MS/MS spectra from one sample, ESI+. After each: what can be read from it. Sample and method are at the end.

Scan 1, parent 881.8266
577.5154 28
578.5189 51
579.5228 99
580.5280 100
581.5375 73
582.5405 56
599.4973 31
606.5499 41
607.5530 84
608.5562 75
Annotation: Level 4: C54H105NO6 | [M+NH4]+. Retention 15.4 min. Energy setting: 27.
Peaks: 577.5154 C32H69N2O6+ | 580.5280 C36H70NO4+ | 582.5405 C36H72NO4+ | 599.4973 C34H67N2O6+ | 608.5562 C38H74NO4+

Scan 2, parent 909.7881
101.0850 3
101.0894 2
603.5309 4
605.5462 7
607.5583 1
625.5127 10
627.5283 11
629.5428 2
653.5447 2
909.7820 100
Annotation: Ion C57H106NaO6+, likely [M+Na]+ of C57H106O6; structure open. Class: Glycerolipids. Retention 15.5 min. Energy setting: 27.
Peaks: 625.5127 C39H70NaO4+ | 653.5447 C41H74NaO4+ | 909.7820 C57H106NaO6+ (precursor)

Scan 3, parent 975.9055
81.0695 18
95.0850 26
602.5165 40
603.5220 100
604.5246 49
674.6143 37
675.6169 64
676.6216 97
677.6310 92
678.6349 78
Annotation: Ion formula C61H119N2O6+; adduct and structure open. Another ion of the same compound would help confirm this. Retention 15.9 min. Energy setting: 27.
Peaks: 81.0695 C6H9+ | 95.0850 C7H11+ | 603.5220 C34H71N2O6+ | 675.6169 C39H83N2O6+ | 676.6216 C43H82NO4+ | 678.6349 C43H84NO4+

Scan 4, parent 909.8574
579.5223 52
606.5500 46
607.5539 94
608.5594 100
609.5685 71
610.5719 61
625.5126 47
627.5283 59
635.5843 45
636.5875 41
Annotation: Ion formula C56H113N2O6+; adduct and structure open. Another ion of the same compound would help confirm this. Retention 15.7 min. Energy setting: 27.
Peaks: 608.5594 C38H74NO4+ | 610.5719 C38H76NO4+ | 627.5283 C36H71N2O6+ | 636.5875 C40H78NO4+

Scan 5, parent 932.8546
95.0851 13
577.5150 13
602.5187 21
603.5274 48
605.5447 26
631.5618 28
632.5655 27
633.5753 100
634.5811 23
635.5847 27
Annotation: Ion formula C59H114NO6+; adduct and structure open. Retention 15.6 min. Energy setting: 27.
Peaks: 95.0851 C7H11+ | 577.5150 C37H69O4+ | 603.5274 C39H71O4+ | 605.5447 C39H73O4+ | 631.5618 C41H75O4+ | 633.5753 C41H77O4+

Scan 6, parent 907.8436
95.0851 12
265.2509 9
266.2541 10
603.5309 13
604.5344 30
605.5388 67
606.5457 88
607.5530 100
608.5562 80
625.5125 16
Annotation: Ion formula C56H111N2O6+; adduct and structure open. Another ion of the same compound would help confirm this. Retention 15.4 min. Energy setting: 27.
Peaks: 95.0851 C7H11+ | 265.2509 C18H33O+ | 603.5309 C34H71N2O6+ | 605.5388 C34H73N2O6+ | 606.5457 C38H72NO4+ | 608.5562 C38H74NO4+ | 625.5125 C36H69N2O6+

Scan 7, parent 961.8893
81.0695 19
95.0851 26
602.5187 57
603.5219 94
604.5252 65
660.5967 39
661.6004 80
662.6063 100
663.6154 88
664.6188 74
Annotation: Ion formula C60H117N2O6+; adduct and structure open. Another ion of the same compound would help confirm this. Retention 15.7 min. Energy setting: 27.
Peaks: 81.0695 C6H9+ | 95.0851 C7H11+ | 604.5252 C38H70NO4+ | 661.6004 C38H81N2O6+ | 662.6063 C42H80NO4+ | 664.6188 C42H82NO4+

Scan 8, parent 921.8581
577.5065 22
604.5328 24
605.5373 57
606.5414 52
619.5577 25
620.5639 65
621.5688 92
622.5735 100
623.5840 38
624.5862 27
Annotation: Ion formula C57H113N2O6+; adduct and structure open. Another ion of the same compound would help confirm this. Retention 15.6 min. Energy setting: 27.
Peaks: 606.5414 C38H72NO4+ | 622.5735 C39H76NO4+ | 624.5862 C39H78NO4+

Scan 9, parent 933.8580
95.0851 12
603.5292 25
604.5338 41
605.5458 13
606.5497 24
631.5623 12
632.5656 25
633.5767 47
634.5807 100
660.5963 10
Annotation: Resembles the [M+NH4]+ spectrum of TG 54:2 (m/z 904.8328); the precursor differs by +CH3N. That gives C58H109NO6 ([M+NH4]+). Treat the relationship as a lead only. Retention 15.6 min. Energy setting: 27.
Peaks: 95.0851 C7H11+

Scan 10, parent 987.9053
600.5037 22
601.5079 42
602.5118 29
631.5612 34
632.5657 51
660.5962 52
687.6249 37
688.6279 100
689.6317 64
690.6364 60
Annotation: Ion formula C62H119N2O6+; adduct and structure open. Another ion of the same compound would help confirm this. Retention 15.9 min. Energy setting: 27.
Peaks: 601.5079 C34H69N2O6+ | 602.5118 C38H68NO4+ | 689.6317 C40H85N2O6+ | 690.6364 C44H84NO4+

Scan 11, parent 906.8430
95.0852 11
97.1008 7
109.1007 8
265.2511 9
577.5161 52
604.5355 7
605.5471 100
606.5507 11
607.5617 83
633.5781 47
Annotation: [M+NH4]+ of TG 54:1, C57H108O6; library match, given at the level the spectrum supports. Retention 15.7 min. Energy setting: 27.
Peaks: 95.0852 C7H11+ | 97.1008 C7H13+ | 109.1007 C8H13+ | 265.2511 C18H33O+ | 577.5161 C37H69O4+ | 605.5471 C39H73O4+ | 607.5617 C39H75O4+ | 633.5781 C41H77O4+

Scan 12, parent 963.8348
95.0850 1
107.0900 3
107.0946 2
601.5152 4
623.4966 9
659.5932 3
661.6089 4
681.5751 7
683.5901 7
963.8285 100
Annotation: Ion C61H112NaO6+, likely [M+Na]+ of C61H112O6; structure open. Class: Glycerolipids. Retention 15.7 min. Energy setting: 27.
Peaks: 95.0850 C7H11+ | 623.4966 C39H68NaO4+ | 963.8285 C61H112NaO6+ (precursor)

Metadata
Organism: Helicoverpa armigera
Acquired on: Thermo Fusion Tribrid Orbitrap
Material: whole larvae
Treatment: artificial diet (control)
Time: early response (0.5-6 h)
Medium: artificial diet
Method: positive mode
Run details: sample source: Early
Dataset: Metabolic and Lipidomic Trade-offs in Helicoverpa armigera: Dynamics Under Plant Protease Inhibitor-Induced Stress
